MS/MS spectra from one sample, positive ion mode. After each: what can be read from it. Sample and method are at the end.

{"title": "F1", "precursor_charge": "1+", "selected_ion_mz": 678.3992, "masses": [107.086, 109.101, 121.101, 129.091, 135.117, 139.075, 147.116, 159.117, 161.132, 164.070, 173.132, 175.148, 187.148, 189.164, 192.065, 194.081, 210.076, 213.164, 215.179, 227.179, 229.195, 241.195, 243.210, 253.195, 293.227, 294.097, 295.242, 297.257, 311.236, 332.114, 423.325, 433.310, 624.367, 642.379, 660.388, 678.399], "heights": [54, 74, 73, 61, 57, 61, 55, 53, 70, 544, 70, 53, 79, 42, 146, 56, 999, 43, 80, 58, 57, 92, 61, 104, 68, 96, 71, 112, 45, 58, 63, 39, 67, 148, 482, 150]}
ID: Ion formula probably C40H56NO8+. tR 6.5 min.
Peak formulas, by exact mass: m/z 678.399 C40H56NO8+ precursor; m/z 660.388 C40H54NO7+ (H2O lost); m/z 642.379 C40H52NO6+ (2 H2O lost); m/z 624.367 C40H50NO5+ (3 H2O lost); m/z 423.325 C29H43O2+; m/z 311.236 C22H31O+; m/z 297.257 C22H33+; m/z 295.242 C22H31+; m/z 294.097 C14H16NO6+; m/z 293.227 C22H29+; m/z 253.195 C19H25+; m/z 243.210 C18H27+; m/z 241.195 C18H25+; m/z 229.195 C17H25+; m/z 227.179 C17H23+; m/z 215.179 C16H23+; m/z 213.164 C16H21+; m/z 210.076 C10H12NO4+; m/z 194.081 C10H12NO3+; m/z 192.065 C10H10NO3+; m/z 189.164 C14H21+; m/z 187.148 C14H19+; m/z 175.148 C13H19+; m/z 173.132 C13H17+; m/z 164.070 C9H10NO2+; m/z 161.132 C12H17+; m/z 159.117 C12H15+; m/z 147.116 C11H15+; m/z 139.075 C8H11O2+; m/z 135.117 C10H15+; m/z 129.091 C7H13O2+; m/z 121.101 C9H13+; m/z 109.101 C8H13+; m/z 107.086 C8H11+

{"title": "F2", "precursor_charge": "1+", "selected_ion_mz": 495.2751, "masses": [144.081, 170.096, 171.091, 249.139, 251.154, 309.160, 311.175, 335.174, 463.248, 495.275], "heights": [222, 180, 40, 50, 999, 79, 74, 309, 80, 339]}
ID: Likely formula C31H34N4O2 ([M+H]+, ion C31H35N4O2+). tR 6.4 min.
Chance of each structure for C31H34N4O2 [M+H]+: C=CC1CN2CCc3c([nH]c4ccccc34)C2CC1C(C(=O)OC)C1NCCc2c1[nH]c1ccccc21 34%; something else 66%
Peak formulas, by exact mass: m/z 495.275 C31H35N4O2+ precursor; m/z 463.248 C30H31N4O+ (CH4O lost); m/z 335.174 C21H23N2O2+; m/z 311.175 C19H23N2O2+; m/z 309.160 C19H21N2O2+; m/z 251.154 C17H19N2+; m/z 249.139 C17H17N2+; m/z 171.091 C11H11N2+; m/z 170.096 C12H12N+; m/z 144.081 C10H10N+

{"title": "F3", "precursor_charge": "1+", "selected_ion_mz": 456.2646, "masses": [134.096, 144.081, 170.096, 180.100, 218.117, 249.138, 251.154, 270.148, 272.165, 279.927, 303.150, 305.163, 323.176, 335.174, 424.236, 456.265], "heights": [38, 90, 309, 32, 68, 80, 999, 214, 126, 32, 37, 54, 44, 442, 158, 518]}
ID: The ion is C29H34N3O2+. tR 6.5 min.
Peak formulas, by exact mass: m/z 456.265 C29H34N3O2+ precursor; m/z 335.174 C21H23N2O2+; m/z 323.176 C20H23N2O2+; m/z 270.148 C17H20NO2+; m/z 251.154 C17H19N2+; m/z 249.138 C17H17N2+; m/z 218.117 C13H16NO2+; m/z 170.096 C12H12N+; m/z 144.081 C10H10N+

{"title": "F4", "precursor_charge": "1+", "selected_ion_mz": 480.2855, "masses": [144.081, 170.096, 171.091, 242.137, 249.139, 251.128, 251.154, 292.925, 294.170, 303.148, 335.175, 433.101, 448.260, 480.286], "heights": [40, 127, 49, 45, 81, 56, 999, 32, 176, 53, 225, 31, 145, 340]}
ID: Likely formula C28H37N3O4 ([M+H]+, ion C28H38N3O4+). tR 6.5 min.
Peak formulas, by exact mass: m/z 480.286 C28H38N3O4+ precursor; m/z 335.175 C21H23N2O2+; m/z 303.148 C20H19N2O+; m/z 294.170 C16H24NO4+; m/z 251.154 C17H19N2+; m/z 251.128 C14H19O4+; m/z 249.139 C17H17N2+; m/z 242.137 C12H20NO4+; m/z 171.091 C11H11N2+; m/z 170.096 C12H12N+

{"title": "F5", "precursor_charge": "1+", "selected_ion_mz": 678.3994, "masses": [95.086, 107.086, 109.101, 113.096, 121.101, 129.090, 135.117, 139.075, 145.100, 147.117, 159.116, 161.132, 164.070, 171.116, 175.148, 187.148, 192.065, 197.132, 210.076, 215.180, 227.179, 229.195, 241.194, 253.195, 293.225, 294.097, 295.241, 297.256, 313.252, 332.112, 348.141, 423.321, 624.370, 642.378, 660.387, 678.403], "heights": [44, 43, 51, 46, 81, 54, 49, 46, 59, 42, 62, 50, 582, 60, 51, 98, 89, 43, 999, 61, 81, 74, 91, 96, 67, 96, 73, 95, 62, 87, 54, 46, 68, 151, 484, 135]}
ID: Ion formula probably C40H56NO8+. tR 6.6 min.
Peak formulas, by exact mass: m/z 678.403 C40H56NO8+ precursor; m/z 660.387 C40H54NO7+ (H2O lost); m/z 642.378 C40H52NO6+ (2 H2O lost); m/z 332.112 C17H18NO6+; m/z 313.252 C22H33O+; m/z 295.241 C22H31+; m/z 294.097 C14H16NO6+; m/z 253.195 C19H25+; m/z 241.194 C18H25+; m/z 229.195 C17H25+; m/z 227.179 C17H23+; m/z 215.180 C16H23+; m/z 210.076 C10H12NO4+; m/z 197.132 C15H17+; m/z 192.065 C10H10NO3+; m/z 187.148 C14H19+; m/z 175.148 C13H19+; m/z 171.116 C13H15+; m/z 164.070 C9H10NO2+; m/z 161.132 C12H17+; m/z 159.116 C12H15+; m/z 147.117 C11H15+; m/z 139.075 C8H11O2+; m/z 135.117 C10H15+; m/z 129.090 C7H13O2+; m/z 121.101 C9H13+; m/z 113.096 C7H13O+; m/z 109.101 C8H13+; m/z 107.086 C8H11+; m/z 95.086 C7H11+

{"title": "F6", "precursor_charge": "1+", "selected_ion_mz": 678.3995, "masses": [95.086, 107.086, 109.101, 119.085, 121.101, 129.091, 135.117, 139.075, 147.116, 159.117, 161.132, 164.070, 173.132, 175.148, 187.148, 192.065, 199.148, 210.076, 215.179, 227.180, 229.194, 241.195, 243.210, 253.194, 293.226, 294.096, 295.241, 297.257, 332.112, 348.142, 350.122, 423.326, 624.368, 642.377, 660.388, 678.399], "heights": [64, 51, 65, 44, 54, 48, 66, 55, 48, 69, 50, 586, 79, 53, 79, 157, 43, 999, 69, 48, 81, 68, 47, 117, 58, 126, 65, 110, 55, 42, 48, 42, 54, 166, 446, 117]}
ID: Ion formula probably C40H56NO8+. tR 6.6 min.
Peak formulas, by exact mass: m/z 678.399 C40H56NO8+ precursor; m/z 660.388 C40H54NO7+ (H2O lost); m/z 642.377 C40H52NO6+ (2 H2O lost); m/z 624.368 C40H50NO5+ (3 H2O lost); m/z 423.326 C29H43O2+; m/z 350.122 C17H20NO7+; m/z 332.112 C17H18NO6+; m/z 297.257 C22H33+; m/z 295.241 C22H31+; m/z 294.096 C14H16NO6+; m/z 293.226 C22H29+; m/z 253.194 C19H25+; m/z 243.210 C18H27+; m/z 241.195 C18H25+; m/z 229.194 C17H25+; m/z 227.180 C17H23+; m/z 215.179 C16H23+; m/z 210.076 C10H12NO4+; m/z 199.148 C15H19+; m/z 192.065 C10H10NO3+; m/z 187.148 C14H19+; m/z 175.148 C13H19+; m/z 173.132 C13H17+; m/z 164.070 C9H10NO2+; m/z 161.132 C12H17+; m/z 159.117 C12H15+; m/z 147.116 C11H15+; m/z 139.075 C8H11O2+; m/z 135.117 C10H15+; m/z 129.091 C7H13O2+; m/z 121.101 C9H13+; m/z 119.085 C9H11+; m/z 109.101 C8H13+; m/z 107.086 C8H11+; m/z 95.086 C7H11+

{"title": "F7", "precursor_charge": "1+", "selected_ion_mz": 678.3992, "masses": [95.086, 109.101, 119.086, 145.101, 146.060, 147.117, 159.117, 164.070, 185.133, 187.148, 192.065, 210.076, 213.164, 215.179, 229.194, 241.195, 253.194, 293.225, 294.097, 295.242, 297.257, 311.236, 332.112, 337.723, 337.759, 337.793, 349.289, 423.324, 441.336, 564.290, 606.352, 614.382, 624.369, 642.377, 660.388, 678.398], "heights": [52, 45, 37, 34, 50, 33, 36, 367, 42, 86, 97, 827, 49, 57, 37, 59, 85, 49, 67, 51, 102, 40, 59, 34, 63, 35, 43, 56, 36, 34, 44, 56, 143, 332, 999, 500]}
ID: Ion formula probably C40H56NO8+. tR 6.5 min.
Peak formulas, by exact mass: m/z 678.398 C40H56NO8+ precursor; m/z 660.388 C40H54NO7+ (H2O lost); m/z 642.377 C40H52NO6+ (2 H2O lost); m/z 614.382 C39H52NO5+ (CH2O2 + H2O lost); m/z 349.289 C26H37+; m/z 332.112 C17H18NO6+; m/z 297.257 C22H33+; m/z 295.242 C22H31+; m/z 294.097 C14H16NO6+; m/z 293.225 C22H29+; m/z 253.194 C19H25+; m/z 241.195 C18H25+; m/z 215.179 C16H23+; m/z 213.164 C16H21+; m/z 210.076 C10H12NO4+; m/z 192.065 C10H10NO3+; m/z 187.148 C14H19+; m/z 185.133 C14H17+; m/z 164.070 C9H10NO2+; m/z 146.060 C9H8NO+; m/z 109.101 C8H13+; m/z 95.086 C7H11+

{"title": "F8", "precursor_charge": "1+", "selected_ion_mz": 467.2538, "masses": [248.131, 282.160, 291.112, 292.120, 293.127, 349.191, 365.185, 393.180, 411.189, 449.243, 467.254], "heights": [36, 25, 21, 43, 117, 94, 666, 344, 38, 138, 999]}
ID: Likely formula C27H34N2O5 ([M+H]+, ion C27H35N2O5+). tR 6.6 min.
Peak formulas, by exact mass: m/z 467.254 C27H35N2O5+ precursor; m/z 449.243 C27H33N2O4+ (H2O lost); m/z 393.180 C23H25N2O4+ (C4H10O lost); m/z 365.185 C22H25N2O3+; m/z 349.191 C22H25N2O2+; m/z 293.127 C18H17N2O2+

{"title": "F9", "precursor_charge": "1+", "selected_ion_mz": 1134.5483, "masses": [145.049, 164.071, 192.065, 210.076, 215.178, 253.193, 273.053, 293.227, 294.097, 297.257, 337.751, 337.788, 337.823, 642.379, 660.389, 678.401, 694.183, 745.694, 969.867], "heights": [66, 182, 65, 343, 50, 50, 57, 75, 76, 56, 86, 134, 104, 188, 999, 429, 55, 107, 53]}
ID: Unknown. tR 6.6 min.

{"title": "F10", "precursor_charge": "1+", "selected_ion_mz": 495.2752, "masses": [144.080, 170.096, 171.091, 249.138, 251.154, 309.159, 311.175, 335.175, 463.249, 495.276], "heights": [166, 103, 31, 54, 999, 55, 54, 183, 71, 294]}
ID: Likely formula C31H34N4O2 ([M+H]+, ion C31H35N4O2+). tR 6.4 min.
Chance of each structure for C31H34N4O2 [M+H]+: C=CC1CN2CCc3c([nH]c4ccccc34)C2CC1C(C(=O)OC)C1NCCc2c1[nH]c1ccccc21 34%; something else 66%
Peak formulas, by exact mass: m/z 495.276 C31H35N4O2+ precursor; m/z 463.249 C30H31N4O+ (CH4O lost); m/z 335.175 C21H23N2O2+; m/z 311.175 C19H23N2O2+; m/z 309.159 C19H21N2O2+; m/z 251.154 C17H19N2+; m/z 249.138 C17H17N2+; m/z 170.096 C12H12N+; m/z 144.080 C10H10N+

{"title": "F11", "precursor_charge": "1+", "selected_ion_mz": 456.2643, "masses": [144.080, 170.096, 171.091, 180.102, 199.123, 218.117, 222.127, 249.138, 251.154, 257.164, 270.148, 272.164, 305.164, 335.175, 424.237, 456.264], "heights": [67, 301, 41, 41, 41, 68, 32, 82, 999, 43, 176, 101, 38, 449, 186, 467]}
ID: The ion is C29H34N3O2+. tR 6.5 min.
Peak formulas, by exact mass: m/z 456.264 C29H34N3O2+ precursor; m/z 424.237 C28H30N3O+ (CH4O lost); m/z 335.175 C21H23N2O2+; m/z 272.164 C17H22NO2+; m/z 270.148 C17H20NO2+; m/z 257.164 C16H21N2O+; m/z 251.154 C17H19N2+; m/z 249.138 C17H17N2+; m/z 218.117 C13H16NO2+; m/z 199.123 C13H15N2+; m/z 180.102 C10H14NO2+; m/z 171.091 C11H11N2+; m/z 170.096 C12H12N+; m/z 144.080 C10H10N+

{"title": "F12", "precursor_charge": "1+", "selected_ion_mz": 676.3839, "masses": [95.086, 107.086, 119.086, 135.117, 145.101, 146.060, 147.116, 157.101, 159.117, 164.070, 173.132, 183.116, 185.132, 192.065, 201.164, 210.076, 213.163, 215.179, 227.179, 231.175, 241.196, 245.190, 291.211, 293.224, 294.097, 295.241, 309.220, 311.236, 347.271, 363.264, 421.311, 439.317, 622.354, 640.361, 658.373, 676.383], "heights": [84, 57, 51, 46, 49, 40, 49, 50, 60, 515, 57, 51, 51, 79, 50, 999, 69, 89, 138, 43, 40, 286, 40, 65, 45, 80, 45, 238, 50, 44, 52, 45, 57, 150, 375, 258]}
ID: Ion formula probably C40H54NO8+. tR 6.8 min.
Peak formulas, by exact mass: m/z 676.383 C40H54NO8+ precursor; m/z 658.373 C40H52NO7+ (H2O lost); m/z 640.361 C40H50NO6+ (2 H2O lost); m/z 622.354 C40H48NO5+ (3 H2O lost); m/z 311.236 C22H31O+; m/z 309.220 C22H29O+; m/z 294.097 C14H16NO6+; m/z 245.190 C17H25O+; m/z 231.175 C16H23O+; m/z 227.179 C17H23+; m/z 215.179 C16H23+; m/z 213.163 C16H21+; m/z 210.076 C10H12NO4+; m/z 201.164 C15H21+; m/z 192.065 C10H10NO3+; m/z 185.132 C14H17+; m/z 183.116 C14H15+; m/z 173.132 C13H17+; m/z 164.070 C9H10NO2+; m/z 159.117 C12H15+; m/z 157.101 C12H13+; m/z 147.116 C11H15+; m/z 146.060 C9H8NO+; m/z 145.101 C11H13+; m/z 135.117 C10H15+; m/z 119.086 C9H11+; m/z 107.086 C8H11+; m/z 95.086 C7H11+

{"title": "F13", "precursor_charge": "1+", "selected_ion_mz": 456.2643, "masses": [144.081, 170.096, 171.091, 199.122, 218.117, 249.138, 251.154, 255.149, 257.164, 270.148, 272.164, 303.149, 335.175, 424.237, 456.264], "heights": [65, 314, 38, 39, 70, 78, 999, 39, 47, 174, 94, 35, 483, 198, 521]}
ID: The ion is C29H34N3O2+. tR 6.5 min.
Peak formulas, by exact mass: m/z 456.264 C29H34N3O2+ precursor; m/z 424.237 C28H30N3O+ (CH4O lost); m/z 335.175 C21H23N2O2+; m/z 272.164 C17H22NO2+; m/z 270.148 C17H20NO2+; m/z 257.164 C16H21N2O+; m/z 251.154 C17H19N2+; m/z 249.138 C17H17N2+; m/z 218.117 C13H16NO2+; m/z 170.096 C12H12N+; m/z 144.081 C10H10N+

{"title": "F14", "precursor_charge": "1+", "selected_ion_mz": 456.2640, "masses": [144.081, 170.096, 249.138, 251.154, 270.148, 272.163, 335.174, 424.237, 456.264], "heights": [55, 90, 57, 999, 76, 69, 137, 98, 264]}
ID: The ion is C29H34N3O2+. tR 6.5 min.
Peak formulas, by exact mass: m/z 456.264 C29H34N3O2+ precursor; m/z 424.237 C28H30N3O+ (CH4O lost); m/z 335.174 C21H23N2O2+; m/z 272.163 C17H22NO2+; m/z 270.148 C17H20NO2+; m/z 251.154 C17H19N2+; m/z 249.138 C17H17N2+; m/z 170.096 C12H12N+; m/z 144.081 C10H10N+

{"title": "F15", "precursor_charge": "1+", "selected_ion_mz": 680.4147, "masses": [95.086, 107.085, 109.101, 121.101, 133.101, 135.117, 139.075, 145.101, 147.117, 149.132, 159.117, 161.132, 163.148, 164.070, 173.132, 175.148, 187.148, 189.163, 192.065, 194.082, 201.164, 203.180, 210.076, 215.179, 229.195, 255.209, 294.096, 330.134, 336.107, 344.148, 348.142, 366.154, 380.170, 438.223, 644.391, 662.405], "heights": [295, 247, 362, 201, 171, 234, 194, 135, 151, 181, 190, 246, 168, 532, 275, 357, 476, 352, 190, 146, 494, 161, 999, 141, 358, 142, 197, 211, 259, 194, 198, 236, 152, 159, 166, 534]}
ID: Ion formula probably C40H58NO8+. tR 6.8 min.
Peak formulas, by exact mass: m/z 662.405 C40H56NO7+ (H2O lost); m/z 380.170 C19H26NO7+; m/z 366.154 C18H24NO7+; m/z 344.148 C19H22NO5+; m/z 336.107 C16H18NO7+; m/z 330.134 C18H20NO5+; m/z 255.209 C19H27+; m/z 229.195 C17H25+; m/z 215.179 C16H23+; m/z 210.076 C10H12NO4+; m/z 203.180 C15H23+; m/z 201.164 C15H21+; m/z 192.065 C10H10NO3+; m/z 189.163 C14H21+; m/z 187.148 C14H19+; m/z 175.148 C13H19+; m/z 173.132 C13H17+; m/z 164.070 C9H10NO2+; m/z 163.148 C12H19+; m/z 161.132 C12H17+; m/z 159.117 C12H15+; m/z 149.132 C11H17+; m/z 147.117 C11H15+; m/z 145.101 C11H13+; m/z 139.075 C8H11O2+; m/z 135.117 C10H15+; m/z 133.101 C10H13+; m/z 121.101 C9H13+; m/z 109.101 C8H13+; m/z 107.085 C8H11+; m/z 95.086 C7H11+

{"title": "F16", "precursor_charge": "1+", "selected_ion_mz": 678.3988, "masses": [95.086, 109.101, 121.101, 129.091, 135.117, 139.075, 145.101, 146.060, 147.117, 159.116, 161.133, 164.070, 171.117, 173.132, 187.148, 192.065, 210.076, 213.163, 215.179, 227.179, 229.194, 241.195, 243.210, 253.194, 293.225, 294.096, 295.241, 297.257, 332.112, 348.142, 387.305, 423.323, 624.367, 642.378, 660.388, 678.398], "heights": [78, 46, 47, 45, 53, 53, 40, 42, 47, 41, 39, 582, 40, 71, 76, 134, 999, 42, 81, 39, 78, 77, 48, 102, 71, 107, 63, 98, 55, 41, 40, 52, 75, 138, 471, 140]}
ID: Ion formula probably C40H56NO8+. tR 6.5 min.
Peak formulas, by exact mass: m/z 678.398 C40H56NO8+ precursor; m/z 660.388 C40H54NO7+ (H2O lost); m/z 642.378 C40H52NO6+ (2 H2O lost); m/z 624.367 C40H50NO5+ (3 H2O lost); m/z 332.112 C17H18NO6+; m/z 297.257 C22H33+; m/z 295.241 C22H31+; m/z 294.096 C14H16NO6+; m/z 253.194 C19H25+; m/z 243.210 C18H27+; m/z 241.195 C18H25+; m/z 229.194 C17H25+; m/z 215.179 C16H23+; m/z 213.163 C16H21+; m/z 210.076 C10H12NO4+; m/z 192.065 C10H10NO3+; m/z 187.148 C14H19+; m/z 173.132 C13H17+; m/z 171.117 C13H15+; m/z 164.070 C9H10NO2+; m/z 159.116 C12H15+; m/z 147.117 C11H15+; m/z 146.060 C9H8NO+; m/z 145.101 C11H13+; m/z 139.075 C8H11O2+; m/z 135.117 C10H15+; m/z 129.091 C7H13O2+; m/z 121.101 C9H13+; m/z 109.101 C8H13+; m/z 95.086 C7H11+

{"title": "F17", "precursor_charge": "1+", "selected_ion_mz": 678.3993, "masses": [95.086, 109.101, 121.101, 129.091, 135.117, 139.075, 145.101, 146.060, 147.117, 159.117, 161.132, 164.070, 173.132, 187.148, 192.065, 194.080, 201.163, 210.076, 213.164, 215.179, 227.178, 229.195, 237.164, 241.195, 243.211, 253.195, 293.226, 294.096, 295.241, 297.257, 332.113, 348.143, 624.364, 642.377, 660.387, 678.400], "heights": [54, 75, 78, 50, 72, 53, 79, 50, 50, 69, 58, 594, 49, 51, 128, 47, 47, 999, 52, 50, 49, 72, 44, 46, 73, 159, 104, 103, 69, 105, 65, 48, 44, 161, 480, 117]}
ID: Ion formula probably C40H56NO8+. tR 6.6 min.
Peak formulas, by exact mass: m/z 678.400 C40H56NO8+ precursor; m/z 660.387 C40H54NO7+ (H2O lost); m/z 642.377 C40H52NO6+ (2 H2O lost); m/z 348.143 C18H22NO6+; m/z 332.113 C17H18NO6+; m/z 297.257 C22H33+; m/z 295.241 C22H31+; m/z 294.096 C14H16NO6+; m/z 293.226 C22H29+; m/z 253.195 C19H25+; m/z 241.195 C18H25+; m/z 237.164 C18H21+; m/z 229.195 C17H25+; m/z 227.178 C17H23+; m/z 215.179 C16H23+; m/z 213.164 C16H21+; m/z 210.076 C10H12NO4+; m/z 201.163 C15H21+; m/z 194.080 C10H12NO3+; m/z 192.065 C10H10NO3+; m/z 187.148 C14H19+; m/z 173.132 C13H17+; m/z 164.070 C9H10NO2+; m/z 161.132 C12H17+; m/z 159.117 C12H15+; m/z 147.117 C11H15+; m/z 146.060 C9H8NO+; m/z 145.101 C11H13+; m/z 139.075 C8H11O2+; m/z 135.117 C10H15+; m/z 129.091 C7H13O2+; m/z 121.101 C9H13+; m/z 109.101 C8H13+; m/z 95.086 C7H11+

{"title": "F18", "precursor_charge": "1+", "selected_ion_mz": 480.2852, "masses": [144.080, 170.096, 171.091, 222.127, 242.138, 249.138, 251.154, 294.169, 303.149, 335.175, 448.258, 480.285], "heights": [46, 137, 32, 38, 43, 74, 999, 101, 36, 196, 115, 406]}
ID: Likely formula C28H37N3O4 ([M+H]+, ion C28H38N3O4+). tR 6.5 min.
Peak formulas, by exact mass: m/z 480.285 C28H38N3O4+ precursor; m/z 448.258 C27H34N3O3+ (CH4O lost); m/z 335.175 C21H23N2O2+; m/z 294.169 C16H24NO4+; m/z 251.154 C17H19N2+; m/z 249.138 C17H17N2+; m/z 242.138 C12H20NO4+; m/z 170.096 C12H12N+; m/z 144.080 C10H10N+

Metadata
Organism or sample type: Phyla scaberrima
Mass spectrometer: Orbitrap Fusion
Material: stem
Setting: botanical garden, adult live plants
Study: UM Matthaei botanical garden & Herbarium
